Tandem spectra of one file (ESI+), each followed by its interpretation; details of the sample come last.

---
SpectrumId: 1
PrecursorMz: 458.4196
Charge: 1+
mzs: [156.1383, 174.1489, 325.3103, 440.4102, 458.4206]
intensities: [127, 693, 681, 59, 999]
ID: Ion C27H56NO4+, likely [M+H]+ of C27H55NO4; structure open. Likely class: Fatty Acyls. tR 14.9 min.
Ranked candidates for C27H55NO4 [M+H]+: CCCCCCCCCCCCCCCCCC(=O)OC(C)CN(CC(C)O)CC(C)O (in silico) (10%); something else (90%)
Peak formulas, by exact mass: 458.4206 C27H56NO4+ (precursor); 440.4102 C27H54NO3+ loss of H2O; 325.3103 C21H41O2+; 174.1489 C9H20NO2+; 156.1383 C9H18NO+

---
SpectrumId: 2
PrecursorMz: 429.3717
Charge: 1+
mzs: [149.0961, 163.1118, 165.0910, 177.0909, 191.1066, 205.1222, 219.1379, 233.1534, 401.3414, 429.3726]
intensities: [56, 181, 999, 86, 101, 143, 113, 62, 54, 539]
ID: Composition C29H49O2+; not identified further. tR 15.9 min.
Peak formulas, by exact mass: 429.3726 C29H49O2+ (precursor); 401.3414 C27H45O2+ loss of C2H4; 233.1534 C15H21O2+; 219.1379 C14H19O2+; 205.1222 C13H17O2+; 191.1066 C12H15O2+; 177.0909 C11H13O2+; 165.0910 C10H13O2+; 163.1118 C11H15O+; 149.0961 C10H13O+

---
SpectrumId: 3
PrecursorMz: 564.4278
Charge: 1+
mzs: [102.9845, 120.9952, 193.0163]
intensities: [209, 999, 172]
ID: Composition C30H62NO6S+; not identified further. tR 17.0 min.
Peak formulas, by exact mass: 193.0163 C6H9O5S+; 120.9952 C3H5O3S+; 102.9845 C3H3O2S+

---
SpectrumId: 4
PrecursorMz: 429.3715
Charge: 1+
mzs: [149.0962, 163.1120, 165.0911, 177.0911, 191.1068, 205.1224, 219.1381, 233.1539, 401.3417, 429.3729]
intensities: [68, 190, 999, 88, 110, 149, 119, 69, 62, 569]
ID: Composition C29H49O2+; not identified further. tR 18.9 min.
Peak formulas, by exact mass: 429.3729 C29H49O2+ (precursor); 401.3417 C27H45O2+ loss of C2H4; 233.1539 C15H21O2+; 219.1381 C14H19O2+; 205.1224 C13H17O2+; 191.1068 C12H15O2+; 177.0911 C11H13O2+; 165.0911 C10H13O2+; 163.1120 C11H15O+; 149.0962 C10H13O+

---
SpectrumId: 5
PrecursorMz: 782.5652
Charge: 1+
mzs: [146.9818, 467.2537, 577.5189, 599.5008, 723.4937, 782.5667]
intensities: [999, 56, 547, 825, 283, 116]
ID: Lipid PC 34:1 (C42H82NO8P, [M+Na]+); chains and positions are not fixed. tR 20.2 min.
Peak formulas, by exact mass: 782.5667 C42H82NNaO8P+ (precursor); 723.4937 C39H73NaO8P+ loss of C3H9N; 599.5008 C37H68NaO4+; 577.5189 C37H69O4+; 467.2537 C23H41NaO6P+; 146.9818 C2H5NaO4P+

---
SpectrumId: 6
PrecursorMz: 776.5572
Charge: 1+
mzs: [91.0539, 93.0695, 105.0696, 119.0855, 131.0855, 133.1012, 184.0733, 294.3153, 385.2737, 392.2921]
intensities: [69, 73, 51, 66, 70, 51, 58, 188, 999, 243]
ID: Composition C45H79NO7P+; not identified further. tR 21.4 min.
Peak formulas, by exact mass: 392.2921 C20H43NO4P+; 385.2737 C25H37O3+; 294.3153 C20H40N+; 184.0733 C5H15NO4P+; 133.1012 C10H13+; 131.0855 C10H11+; 119.0855 C9H11+; 105.0696 C8H9+; 93.0695 C7H9+; 91.0539 C7H7+

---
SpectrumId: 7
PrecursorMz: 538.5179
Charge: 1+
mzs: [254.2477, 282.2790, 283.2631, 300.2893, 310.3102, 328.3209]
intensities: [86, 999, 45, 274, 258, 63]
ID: Ion C34H68NO3+, likely [M+H]+ of C34H67NO3; structure open. Likely class: Fatty Acyls. tR 22.2 min.
Ranked candidates for C34H67NO3 [M+H]+: 2-(hexadecanoylamino)ethyl hexadecanoate, CCCCCCCCCCCCCCCC(=O)NCCOC(=O)CCCCCCCCCCCCCCC (25%); N-hexadecanoyl-N-(2-hydroxyethyl)hexadecanamide, CCCCCCCCCCCCCCCC(=O)N(CCO)C(=O)CCCCCCCCCCCCCCC (6%); something else (69%)
Peak formulas, by exact mass: 328.3209 C20H42NO2+; 310.3102 C20H40NO+; 300.2893 C18H38NO2+; 283.2631 C18H35O2+; 282.2790 C18H36NO+; 254.2477 C16H32NO+

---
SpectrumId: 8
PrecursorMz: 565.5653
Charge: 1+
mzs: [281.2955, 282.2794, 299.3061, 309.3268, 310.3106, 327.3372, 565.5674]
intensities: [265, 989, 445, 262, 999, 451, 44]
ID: Composition C36H73N2O2+; not identified further. Likely class: Fatty Acyls. tR 22.8 min.
Peak formulas, by exact mass: 565.5674 C36H73N2O2+ (precursor); 327.3372 C20H43N2O+; 310.3106 C20H40NO+; 309.3268 C20H41N2+; 299.3061 C18H39N2O+; 282.2794 C18H36NO+; 281.2955 C18H37N2+

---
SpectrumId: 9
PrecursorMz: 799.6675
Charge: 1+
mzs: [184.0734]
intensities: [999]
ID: Lipid SM 41:2;O2 (C46H91N2O6P, [M+H]+); chains and positions are not fixed. tR 22.9 min.
Peak formulas, by exact mass: 184.0734 C5H15NO4P+

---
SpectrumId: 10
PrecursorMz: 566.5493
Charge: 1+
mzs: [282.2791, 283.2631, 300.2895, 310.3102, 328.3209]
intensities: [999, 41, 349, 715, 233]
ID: Ion C36H72NO3+, likely [M+H]+ of C36H71NO3; structure open. Likely class: Fatty Acyls. tR 23.4 min.
Ranked candidates for C36H71NO3 [M+H]+: N-hexadecanoyl-N-(2-hydroxyethyl)octadecanamide, CCCCCCCCCCCCCCCCCC(=O)N(CCO)C(=O)CCCCCCCCCCCCCCC (6%); CCCCCCCCCCCCCCCCCC(=O)NCCOC(=O)CCCCCCCCCCCCCCC (in silico) (3%); CCCCCCCCCCCCCCCCCC(=O)OCCNC(=O)CCCCCCCCCCCCCCC (in silico) (3%); something else (88%)
Peak formulas, by exact mass: 328.3209 C20H42NO2+; 310.3102 C20H40NO+; 300.2895 C18H38NO2+; 283.2631 C18H35O2+; 282.2791 C18H36NO+

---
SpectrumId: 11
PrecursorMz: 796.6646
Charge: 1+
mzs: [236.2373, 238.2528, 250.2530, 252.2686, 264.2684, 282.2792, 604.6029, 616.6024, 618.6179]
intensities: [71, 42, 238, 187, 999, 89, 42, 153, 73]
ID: HexCer 18:1;O2/23:1, C47H89NO8, [M+H]+; hexosylceramide by its class-specific fragments. Double-bond positions are not determined. tR 23.7 min.
Peak formulas, by exact mass: 618.6179 C41H80NO2+; 616.6024 C41H78NO2+; 604.6029 C40H78NO2+; 282.2792 C18H36NO+; 264.2684 C18H34N+; 252.2686 C17H34N+; 250.2530 C17H32N+; 238.2528 C16H32N+; 236.2373 C16H30N+

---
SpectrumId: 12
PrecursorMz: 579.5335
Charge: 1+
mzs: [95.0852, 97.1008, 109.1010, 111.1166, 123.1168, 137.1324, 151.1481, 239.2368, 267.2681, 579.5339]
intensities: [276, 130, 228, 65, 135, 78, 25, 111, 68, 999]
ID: Composition C37H71O4+; not identified further. Likely class: Glycerolipids. tR 24.3 min.
Peak formulas, by exact mass: 579.5339 C37H71O4+ (precursor); 267.2681 C18H35O+; 239.2368 C16H31O+; 151.1481 C11H19+; 137.1324 C10H17+; 123.1168 C9H15+; 111.1166 C8H15+; 109.1010 C8H13+; 97.1008 C7H13+; 95.0852 C7H11+

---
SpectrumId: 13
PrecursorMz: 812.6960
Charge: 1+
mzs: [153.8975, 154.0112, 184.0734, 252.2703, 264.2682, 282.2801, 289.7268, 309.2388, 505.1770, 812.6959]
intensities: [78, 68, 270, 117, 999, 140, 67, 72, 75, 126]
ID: Head-group and chain ions give hexosylceramide: HexCer 18:1;O2/24:0, C48H93NO8, [M+H]+. Double-bond positions are not determined. tR 24.3 min.
Peak formulas, by exact mass: 812.6959 C48H94NO8+ (precursor); 264.2682 C18H34N+

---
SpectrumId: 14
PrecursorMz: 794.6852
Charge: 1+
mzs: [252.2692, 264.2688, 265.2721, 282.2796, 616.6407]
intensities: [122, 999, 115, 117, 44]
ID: Ion C48H92NO7+, likely [M+H-H2O]+ of C48H93NO8; structure open. Likely class: Sphingolipids. tR 24.3 min.
Peak formulas, by exact mass: 616.6407 C42H82NO+; 282.2796 C18H36NO+; 264.2688 C18H34N+; 252.2692 C17H34N+

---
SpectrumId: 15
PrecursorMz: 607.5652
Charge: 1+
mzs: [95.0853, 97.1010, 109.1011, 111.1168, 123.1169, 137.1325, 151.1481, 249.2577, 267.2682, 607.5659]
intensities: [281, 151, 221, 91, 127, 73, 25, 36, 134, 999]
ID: Composition C39H75O4+; not identified further. Likely class: Glycerolipids. tR 25.1 min.
Peak formulas, by exact mass: 607.5659 C39H75O4+ (precursor); 267.2682 C18H35O+; 249.2577 C18H33+; 151.1481 C11H19+; 137.1325 C10H17+; 123.1169 C9H15+; 111.1168 C8H15+; 109.1011 C8H13+; 97.1010 C7H13+; 95.0853 C7H11+

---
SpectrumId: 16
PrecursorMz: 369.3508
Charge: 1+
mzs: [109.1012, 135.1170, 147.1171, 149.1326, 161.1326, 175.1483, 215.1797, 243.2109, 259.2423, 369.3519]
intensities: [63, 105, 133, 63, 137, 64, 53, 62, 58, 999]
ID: Composition C27H45+; not identified further. Likely class: Steroids and steroid derivatives. tR 26.6 min.
Peak formulas, by exact mass: 369.3519 C27H45+ (precursor); 259.2423 C19H31+; 243.2109 C18H27+; 215.1797 C16H23+; 175.1483 C13H19+; 161.1326 C12H17+; 149.1326 C11H17+; 147.1171 C11H15+; 135.1170 C10H15+; 109.1012 C8H13+

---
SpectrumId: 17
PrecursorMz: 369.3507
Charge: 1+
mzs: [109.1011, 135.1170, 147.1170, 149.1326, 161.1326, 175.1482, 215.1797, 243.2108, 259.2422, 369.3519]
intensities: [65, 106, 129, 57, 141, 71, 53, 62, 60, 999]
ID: Composition C27H45+; not identified further. tR 26.8 min.
Peak formulas, by exact mass: 369.3519 C27H45+ (precursor); 259.2422 C19H31+; 243.2108 C18H27+; 215.1797 C16H23+; 175.1482 C13H19+; 161.1326 C12H17+; 149.1326 C11H17+; 147.1170 C11H15+; 135.1170 C10H15+; 109.1011 C8H13+

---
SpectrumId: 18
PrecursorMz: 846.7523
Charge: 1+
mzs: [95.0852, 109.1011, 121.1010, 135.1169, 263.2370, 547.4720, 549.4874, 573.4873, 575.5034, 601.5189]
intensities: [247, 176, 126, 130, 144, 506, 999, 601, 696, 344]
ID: [M+NH4]+ of TG 50:3, C53H96O6 (rule-based lipid annotation). tR 27.2 min.
Peak formulas, by exact mass: 601.5189 C39H69O4+; 575.5034 C37H67O4+; 573.4873 C37H65O4+; 549.4874 C35H65O4+; 547.4720 C35H63O4+; 263.2370 C18H31O+; 135.1169 C10H15+; 121.1010 C9H13+; 109.1011 C8H13+; 95.0852 C7H11+

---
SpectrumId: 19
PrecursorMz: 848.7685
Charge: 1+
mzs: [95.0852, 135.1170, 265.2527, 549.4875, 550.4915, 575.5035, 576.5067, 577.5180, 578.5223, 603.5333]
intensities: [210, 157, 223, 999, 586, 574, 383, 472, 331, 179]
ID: Lipid: TG 50:2 (C53H98O6, [M+NH4]+). Sum composition; the individual chains are not resolved. tR 27.5 min.
Peak formulas, by exact mass: 603.5333 C39H71O4+; 577.5180 C37H69O4+; 575.5035 C37H67O4+; 549.4875 C35H65O4+; 265.2527 C18H33O+; 135.1170 C10H15+; 95.0852 C7H11+

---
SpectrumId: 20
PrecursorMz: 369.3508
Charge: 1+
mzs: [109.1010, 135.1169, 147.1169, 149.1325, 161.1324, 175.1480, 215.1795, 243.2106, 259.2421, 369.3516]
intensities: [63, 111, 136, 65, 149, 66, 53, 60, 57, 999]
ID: Composition C27H45+; not identified further. Likely class: Steroids and steroid derivatives. tR 27.6 min.
Peak formulas, by exact mass: 369.3516 C27H45+ (precursor); 259.2421 C19H31+; 243.2106 C18H27+; 215.1795 C16H23+; 175.1480 C13H19+; 161.1324 C12H17+; 149.1325 C11H17+; 147.1169 C11H15+; 135.1169 C10H15+; 109.1010 C8H13+

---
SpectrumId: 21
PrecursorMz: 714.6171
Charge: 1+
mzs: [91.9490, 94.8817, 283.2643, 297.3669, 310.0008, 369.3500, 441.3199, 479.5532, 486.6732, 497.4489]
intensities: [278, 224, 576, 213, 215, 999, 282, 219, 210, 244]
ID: cholesteryl ester; CE 22:6; C49H76O2; [M+NH4]+. Double-bond position and branching are not determined. tR 27.7 min.

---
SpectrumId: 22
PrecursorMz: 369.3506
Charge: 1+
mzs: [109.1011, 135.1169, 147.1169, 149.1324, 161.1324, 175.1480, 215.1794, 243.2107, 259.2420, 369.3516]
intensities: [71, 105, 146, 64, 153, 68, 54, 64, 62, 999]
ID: Composition C27H45+; not identified further. Likely class: Steroids and steroid derivatives. tR 28.0 min.
Peak formulas, by exact mass: 369.3516 C27H45+ (precursor); 259.2420 C19H31+; 243.2107 C18H27+; 215.1794 C16H23+; 175.1480 C13H19+; 161.1324 C12H17+; 149.1324 C11H17+; 147.1169 C11H15+; 135.1169 C10H15+; 109.1011 C8H13+

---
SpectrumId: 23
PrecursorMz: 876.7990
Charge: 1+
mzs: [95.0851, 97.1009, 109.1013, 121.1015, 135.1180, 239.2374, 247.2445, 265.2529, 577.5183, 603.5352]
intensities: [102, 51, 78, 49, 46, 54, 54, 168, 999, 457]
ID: [M+NH4]+ of TG 52:2, C55H102O6 (rule-based lipid annotation). tR 28.0 min.
Peak formulas, by exact mass: 603.5352 C39H71O4+; 577.5183 C37H69O4+; 265.2529 C18H33O+; 239.2374 C16H31O+; 121.1015 C9H13+; 109.1013 C8H13+; 97.1009 C7H13+; 95.0851 C7H11+

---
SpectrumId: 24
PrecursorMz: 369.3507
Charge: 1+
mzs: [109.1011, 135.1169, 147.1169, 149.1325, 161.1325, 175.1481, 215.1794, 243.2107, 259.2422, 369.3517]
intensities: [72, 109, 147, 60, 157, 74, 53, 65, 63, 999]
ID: Composition C27H45+; not identified further. Likely class: Steroids and steroid derivatives. tR 28.1 min.
Peak formulas, by exact mass: 369.3517 C27H45+ (precursor); 259.2422 C19H31+; 243.2107 C18H27+; 215.1794 C16H23+; 175.1481 C13H19+; 161.1325 C12H17+; 149.1325 C11H17+; 147.1169 C11H15+; 135.1169 C10H15+; 109.1011 C8H13+

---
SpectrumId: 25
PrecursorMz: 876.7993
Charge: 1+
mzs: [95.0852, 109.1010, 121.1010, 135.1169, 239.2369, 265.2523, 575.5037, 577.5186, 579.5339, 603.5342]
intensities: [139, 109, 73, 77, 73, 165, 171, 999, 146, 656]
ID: Level 3: TG 52:2 | C55H102O6 | [M+NH4]+. Sum composition; the individual chains are not resolved. tR 28.2 min.
Peak formulas, by exact mass: 603.5342 C39H71O4+; 579.5339 C37H71O4+; 577.5186 C37H69O4+; 575.5037 C37H67O4+; 265.2523 C18H33O+; 239.2369 C16H31O+; 135.1169 C10H15+; 121.1010 C9H13+; 109.1010 C8H13+; 95.0852 C7H11+

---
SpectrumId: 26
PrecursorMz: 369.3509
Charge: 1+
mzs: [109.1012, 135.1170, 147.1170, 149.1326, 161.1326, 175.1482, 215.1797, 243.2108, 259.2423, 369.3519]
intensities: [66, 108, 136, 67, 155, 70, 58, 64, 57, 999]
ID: Composition C27H45+; not identified further. Likely class: Steroids and steroid derivatives. tR 28.3 min.
Peak formulas, by exact mass: 369.3519 C27H45+ (precursor); 259.2423 C19H31+; 243.2108 C18H27+; 215.1797 C16H23+; 175.1482 C13H19+; 161.1326 C12H17+; 149.1326 C11H17+; 147.1170 C11H15+; 135.1170 C10H15+; 109.1012 C8H13+

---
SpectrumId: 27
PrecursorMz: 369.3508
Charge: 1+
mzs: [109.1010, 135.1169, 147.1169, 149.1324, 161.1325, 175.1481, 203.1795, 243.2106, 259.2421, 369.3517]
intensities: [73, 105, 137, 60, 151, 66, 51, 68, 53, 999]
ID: Composition C27H45+; not identified further. Likely class: Steroids and steroid derivatives. tR 28.5 min.
Peak formulas, by exact mass: 369.3517 C27H45+ (precursor); 259.2421 C19H31+; 243.2106 C18H27+; 203.1795 C15H23+; 175.1481 C13H19+; 161.1325 C12H17+; 149.1324 C11H17+; 147.1169 C11H15+; 135.1169 C10H15+; 109.1010 C8H13+

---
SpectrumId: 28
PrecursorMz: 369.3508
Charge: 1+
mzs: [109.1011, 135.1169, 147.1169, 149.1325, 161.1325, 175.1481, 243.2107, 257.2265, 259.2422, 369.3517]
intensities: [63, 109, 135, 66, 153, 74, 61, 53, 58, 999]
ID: Composition C27H45+; not identified further. Likely class: Steroids and steroid derivatives. tR 28.7 min.
Peak formulas, by exact mass: 369.3517 C27H45+ (precursor); 259.2422 C19H31+; 257.2265 C19H29+; 243.2107 C18H27+; 175.1481 C13H19+; 161.1325 C12H17+; 149.1325 C11H17+; 147.1169 C11H15+; 135.1169 C10H15+; 109.1011 C8H13+

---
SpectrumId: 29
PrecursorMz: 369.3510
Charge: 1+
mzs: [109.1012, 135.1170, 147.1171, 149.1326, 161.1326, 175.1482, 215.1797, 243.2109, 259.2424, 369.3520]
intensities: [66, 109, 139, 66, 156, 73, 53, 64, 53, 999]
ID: Composition C27H45+; not identified further. Likely class: Steroids and steroid derivatives. tR 28.9 min.
Peak formulas, by exact mass: 369.3520 C27H45+ (precursor); 259.2424 C19H31+; 243.2109 C18H27+; 215.1797 C16H23+; 175.1482 C13H19+; 161.1326 C12H17+; 149.1326 C11H17+; 147.1171 C11H15+; 135.1170 C10H15+; 109.1012 C8H13+

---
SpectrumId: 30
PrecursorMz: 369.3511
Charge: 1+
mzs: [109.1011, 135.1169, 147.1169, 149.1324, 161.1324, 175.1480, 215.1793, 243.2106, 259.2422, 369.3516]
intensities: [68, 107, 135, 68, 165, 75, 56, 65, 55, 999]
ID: Composition C27H45+; not identified further. Likely class: Steroids and steroid derivatives. tR 29.1 min.
Peak formulas, by exact mass: 369.3516 C27H45+ (precursor); 259.2422 C19H31+; 243.2106 C18H27+; 215.1793 C16H23+; 175.1480 C13H19+; 161.1324 C12H17+; 149.1324 C11H17+; 147.1169 C11H15+; 135.1169 C10H15+; 109.1011 C8H13+

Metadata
Instrument: LTQ Velos ETD
Run type: pooled QC
Method: lipidomics LC-MS/MS positive mode
Dataset: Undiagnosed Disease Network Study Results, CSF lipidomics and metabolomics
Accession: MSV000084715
